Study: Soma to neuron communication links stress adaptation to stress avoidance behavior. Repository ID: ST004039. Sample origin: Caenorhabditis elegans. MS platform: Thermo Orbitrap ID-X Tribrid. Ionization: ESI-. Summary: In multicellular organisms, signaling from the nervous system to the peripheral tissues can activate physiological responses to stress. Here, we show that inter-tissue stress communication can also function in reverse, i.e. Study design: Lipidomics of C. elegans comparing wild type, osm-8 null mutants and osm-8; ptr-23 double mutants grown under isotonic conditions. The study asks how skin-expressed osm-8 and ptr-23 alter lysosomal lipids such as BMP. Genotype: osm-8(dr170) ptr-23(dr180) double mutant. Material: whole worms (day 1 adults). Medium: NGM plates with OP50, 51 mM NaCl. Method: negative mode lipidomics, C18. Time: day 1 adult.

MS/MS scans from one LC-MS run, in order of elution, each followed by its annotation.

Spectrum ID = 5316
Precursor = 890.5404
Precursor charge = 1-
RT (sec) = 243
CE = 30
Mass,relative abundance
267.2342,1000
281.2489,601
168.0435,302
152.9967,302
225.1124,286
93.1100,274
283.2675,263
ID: No confident match or formula.

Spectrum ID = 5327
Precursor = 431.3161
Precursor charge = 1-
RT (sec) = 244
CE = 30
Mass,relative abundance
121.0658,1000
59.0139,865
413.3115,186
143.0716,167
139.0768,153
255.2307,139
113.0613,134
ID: The ion is C27H43O4-. (p = 1.00).
Peak assignments: m/z 59.0139 C2H3O2-; m/z 113.0613 C6H9O2-; m/z 121.0658 C8H9O-; m/z 139.0768 C8H11O2-; m/z 143.0716 C7H11O3-

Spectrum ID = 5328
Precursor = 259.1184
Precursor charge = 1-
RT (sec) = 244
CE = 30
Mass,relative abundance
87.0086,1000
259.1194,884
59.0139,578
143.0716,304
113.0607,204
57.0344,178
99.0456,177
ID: The ion is C12H19O6-. (p = 1.00).
Peak assignments: m/z 57.0344 C3H5O-; m/z 59.0139 C2H3O2-; m/z 87.0086 C3H3O3-; m/z 99.0456 C5H7O2-; m/z 113.0607 C6H9O2-; m/z 143.0716 C7H11O3-; m/z 259.1194 C12H19O6- precursor

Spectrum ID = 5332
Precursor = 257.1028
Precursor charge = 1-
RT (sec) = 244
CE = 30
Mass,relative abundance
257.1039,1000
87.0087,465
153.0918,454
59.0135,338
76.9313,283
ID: The ion is C12H17O6-. (p = 0.94).
Peak assignments: m/z 59.0135 C2H3O2-; m/z 87.0087 C3H3O3-; m/z 153.0918 C9H13O2-; m/z 257.1039 C12H17O6- precursor

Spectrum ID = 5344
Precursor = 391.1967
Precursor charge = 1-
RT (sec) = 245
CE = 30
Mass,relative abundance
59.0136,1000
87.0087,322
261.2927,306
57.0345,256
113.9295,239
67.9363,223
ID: The ion is C18H31O9-. (p = 0.93).
Peak assignments: m/z 57.0345 C3H5O-; m/z 59.0136 C2H3O2-; m/z 87.0087 C3H3O3-

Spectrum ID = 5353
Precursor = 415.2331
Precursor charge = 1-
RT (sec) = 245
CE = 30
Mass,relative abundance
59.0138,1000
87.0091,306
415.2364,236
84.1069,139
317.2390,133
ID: The ion is C21H35O8-. (p = 0.92).
Peak assignments: m/z 59.0138 C2H3O2-; m/z 87.0091 C3H3O3-; m/z 415.2364 C21H35O8- precursor

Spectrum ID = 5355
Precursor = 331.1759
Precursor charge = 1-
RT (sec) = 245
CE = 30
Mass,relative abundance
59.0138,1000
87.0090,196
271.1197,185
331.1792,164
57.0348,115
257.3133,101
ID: The ion is C16H27O7-. (p = 0.98).
Peak assignments: m/z 57.0348 C3H5O-; m/z 59.0138 C2H3O2-; m/z 87.0090 C3H3O3-; m/z 331.1792 C16H27O7- precursor

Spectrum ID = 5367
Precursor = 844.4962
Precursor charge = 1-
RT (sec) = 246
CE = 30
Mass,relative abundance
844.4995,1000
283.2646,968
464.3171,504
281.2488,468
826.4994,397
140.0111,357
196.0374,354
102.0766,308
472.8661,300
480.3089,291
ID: Unknown.

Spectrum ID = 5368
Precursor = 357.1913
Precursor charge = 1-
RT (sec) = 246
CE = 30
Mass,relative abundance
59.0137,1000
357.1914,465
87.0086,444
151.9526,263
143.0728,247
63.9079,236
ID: The ion is C18H29O7-. (p = 0.91).
Peak assignments: m/z 59.0137 C2H3O2-; m/z 87.0086 C3H3O3-; m/z 357.1914 C18H29O7- precursor

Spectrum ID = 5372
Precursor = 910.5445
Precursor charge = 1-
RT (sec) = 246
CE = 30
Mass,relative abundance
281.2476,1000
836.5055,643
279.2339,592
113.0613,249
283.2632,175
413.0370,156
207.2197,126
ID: No annotation.

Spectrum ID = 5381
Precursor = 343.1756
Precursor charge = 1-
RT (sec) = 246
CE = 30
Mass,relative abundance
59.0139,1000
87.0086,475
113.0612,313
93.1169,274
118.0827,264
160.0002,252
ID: The ion is C17H27O7-. (p = 0.98).
Peak assignments: m/z 59.0139 C2H3O2-; m/z 87.0086 C3H3O3-; m/z 113.0612 C6H9O2-

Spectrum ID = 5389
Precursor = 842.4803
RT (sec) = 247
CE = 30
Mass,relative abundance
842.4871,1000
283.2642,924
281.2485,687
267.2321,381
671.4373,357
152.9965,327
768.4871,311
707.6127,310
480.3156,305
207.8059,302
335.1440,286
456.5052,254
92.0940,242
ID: Unknown.

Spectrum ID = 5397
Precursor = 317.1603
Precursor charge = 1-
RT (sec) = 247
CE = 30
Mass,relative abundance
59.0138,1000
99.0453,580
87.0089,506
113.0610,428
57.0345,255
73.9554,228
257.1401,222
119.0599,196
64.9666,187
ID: The ion is C15H25O7-. (p = 0.92).
Peak assignments: m/z 57.0345 C3H5O-; m/z 59.0138 C2H3O2-; m/z 87.0089 C3H3O3-; m/z 99.0453 C5H7O2-; m/z 113.0610 C6H9O2-; m/z 257.1401 C13H21O5- (loss of C2H4O2)

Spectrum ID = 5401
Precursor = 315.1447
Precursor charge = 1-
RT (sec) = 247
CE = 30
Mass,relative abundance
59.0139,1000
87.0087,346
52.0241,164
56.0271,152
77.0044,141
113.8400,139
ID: The ion is C15H23O7-. Another ion of the same compound would help confirm this. (p = 0.91).
Peak assignments: m/z 59.0139 C2H3O2-; m/z 87.0087 C3H3O3-

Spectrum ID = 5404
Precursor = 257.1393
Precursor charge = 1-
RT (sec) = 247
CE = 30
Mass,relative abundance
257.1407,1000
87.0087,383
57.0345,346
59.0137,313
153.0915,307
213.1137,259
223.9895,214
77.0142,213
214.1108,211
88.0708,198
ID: The ion is C13H21O5-. (p = 1.00).
Peak assignments: m/z 57.0345 C3H5O-; m/z 59.0137 C2H3O2-; m/z 87.0087 C3H3O3-; m/z 153.0915 C9H13O2-; m/z 213.1137 C11H17O4- (loss of C2H4O); m/z 257.1407 C13H21O5- precursor

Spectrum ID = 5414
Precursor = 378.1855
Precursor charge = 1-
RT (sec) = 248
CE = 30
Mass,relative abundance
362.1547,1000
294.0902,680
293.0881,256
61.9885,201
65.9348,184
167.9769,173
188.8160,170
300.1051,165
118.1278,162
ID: Not annotated.

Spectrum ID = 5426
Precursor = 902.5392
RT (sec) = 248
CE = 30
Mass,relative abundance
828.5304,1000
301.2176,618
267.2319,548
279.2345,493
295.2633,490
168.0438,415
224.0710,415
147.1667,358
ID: Unassigned.

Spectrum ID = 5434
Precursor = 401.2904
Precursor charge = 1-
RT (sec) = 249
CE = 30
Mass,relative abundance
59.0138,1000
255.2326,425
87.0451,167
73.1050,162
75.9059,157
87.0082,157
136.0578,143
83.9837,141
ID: The ion is C22H41O6-. (p = 0.99).
Peak assignments: m/z 59.0138 C2H3O2-; m/z 87.0082 C3H3O3-; m/z 87.0451 C4H7O2-; m/z 255.2326 C16H31O2-

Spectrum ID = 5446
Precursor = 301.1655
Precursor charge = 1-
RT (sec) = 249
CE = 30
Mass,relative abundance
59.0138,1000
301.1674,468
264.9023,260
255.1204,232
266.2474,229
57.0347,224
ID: The ion is C15H25O6-. (p = 0.90).
Peak assignments: m/z 57.0347 C3H5O-; m/z 59.0138 C2H3O2-; m/z 301.1674 C15H25O6- precursor

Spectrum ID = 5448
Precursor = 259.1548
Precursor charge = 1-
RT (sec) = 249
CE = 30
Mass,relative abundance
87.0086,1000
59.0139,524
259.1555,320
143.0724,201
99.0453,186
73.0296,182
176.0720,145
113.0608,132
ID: The ion is C13H23O5-. (p = 1.00).
Peak assignments: m/z 59.0139 C2H3O2-; m/z 73.0296 C3H5O2-; m/z 87.0086 C3H3O3-; m/z 99.0453 C5H7O2-; m/z 113.0608 C6H9O2-; m/z 259.1555 C13H23O5- precursor

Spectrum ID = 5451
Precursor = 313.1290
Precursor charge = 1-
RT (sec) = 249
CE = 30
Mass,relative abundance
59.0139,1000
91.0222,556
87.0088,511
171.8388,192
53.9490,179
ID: The ion is C15H21O7-. Another ion of the same compound would help confirm this. (p = 0.91).
Peak assignments: m/z 59.0139 C2H3O2-; m/z 87.0088 C3H3O3-

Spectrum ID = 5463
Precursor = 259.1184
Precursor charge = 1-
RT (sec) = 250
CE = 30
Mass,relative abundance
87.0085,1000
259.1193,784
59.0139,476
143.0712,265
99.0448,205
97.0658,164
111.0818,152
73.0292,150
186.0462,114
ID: The ion is C12H19O6-. (p = 1.00).
Peak assignments: m/z 59.0139 C2H3O2-; m/z 73.0292 C3H5O2-; m/z 87.0085 C3H3O3-; m/z 97.0658 C6H9O-; m/z 99.0448 C5H7O2-; m/z 111.0818 C7H11O-; m/z 143.0712 C7H11O3-; m/z 259.1193 C12H19O6- precursor

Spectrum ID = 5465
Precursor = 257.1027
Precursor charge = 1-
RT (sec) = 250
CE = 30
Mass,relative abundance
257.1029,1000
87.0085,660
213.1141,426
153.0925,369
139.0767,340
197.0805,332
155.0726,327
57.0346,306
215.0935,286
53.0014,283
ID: The ion is C12H17O6-. (p = 0.99).
Peak assignments: m/z 57.0346 C3H5O-; m/z 87.0085 C3H3O3-; m/z 139.0767 C8H11O2-; m/z 153.0925 C9H13O2-; m/z 213.1141 C11H17O4- (loss of CO2); m/z 257.1029 C12H17O6- precursor

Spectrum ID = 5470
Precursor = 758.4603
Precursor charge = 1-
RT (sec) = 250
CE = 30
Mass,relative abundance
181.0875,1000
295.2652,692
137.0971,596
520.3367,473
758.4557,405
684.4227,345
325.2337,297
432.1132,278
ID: Unassigned.

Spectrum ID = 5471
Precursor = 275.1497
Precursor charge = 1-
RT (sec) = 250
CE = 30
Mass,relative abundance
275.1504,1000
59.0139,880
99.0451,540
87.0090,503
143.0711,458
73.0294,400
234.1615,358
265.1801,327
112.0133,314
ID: The ion is C13H23O6-. (p = 0.99).
Peak assignments: m/z 59.0139 C2H3O2-; m/z 73.0294 C3H5O2-; m/z 87.0090 C3H3O3-; m/z 99.0451 C5H7O2-; m/z 143.0711 C7H11O3-; m/z 275.1504 C13H23O6- precursor

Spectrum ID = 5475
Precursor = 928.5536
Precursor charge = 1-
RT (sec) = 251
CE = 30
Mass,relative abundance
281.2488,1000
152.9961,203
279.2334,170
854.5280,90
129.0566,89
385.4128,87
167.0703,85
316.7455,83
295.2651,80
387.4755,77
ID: Unknown.

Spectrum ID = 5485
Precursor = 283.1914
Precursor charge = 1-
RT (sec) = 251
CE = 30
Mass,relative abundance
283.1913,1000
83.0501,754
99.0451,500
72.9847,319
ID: The ion is C16H27O4-. (p = 0.90).
Peak assignments: m/z 83.0501 C5H7O-; m/z 99.0451 C5H7O2-; m/z 283.1913 C16H27O4- precursor

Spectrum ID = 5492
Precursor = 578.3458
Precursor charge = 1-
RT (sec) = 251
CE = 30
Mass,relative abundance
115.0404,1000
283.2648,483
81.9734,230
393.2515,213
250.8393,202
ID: Unassigned.

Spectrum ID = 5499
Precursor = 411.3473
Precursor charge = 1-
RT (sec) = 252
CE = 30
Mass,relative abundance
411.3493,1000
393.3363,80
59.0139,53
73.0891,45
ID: The ion is C25H47O4-. (p = 0.90).
Peak assignments: m/z 59.0139 C2H3O2-; m/z 393.3363 C25H45O3- (loss of H2O); m/z 411.3493 C25H47O4- precursor

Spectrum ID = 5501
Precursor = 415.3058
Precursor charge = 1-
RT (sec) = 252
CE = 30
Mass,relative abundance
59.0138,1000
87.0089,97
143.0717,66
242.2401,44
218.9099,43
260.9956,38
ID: The ion is C23H43O6-. (p = 0.93).
Peak assignments: m/z 59.0138 C2H3O2-; m/z 87.0089 C3H3O3-; m/z 143.0717 C7H11O3-
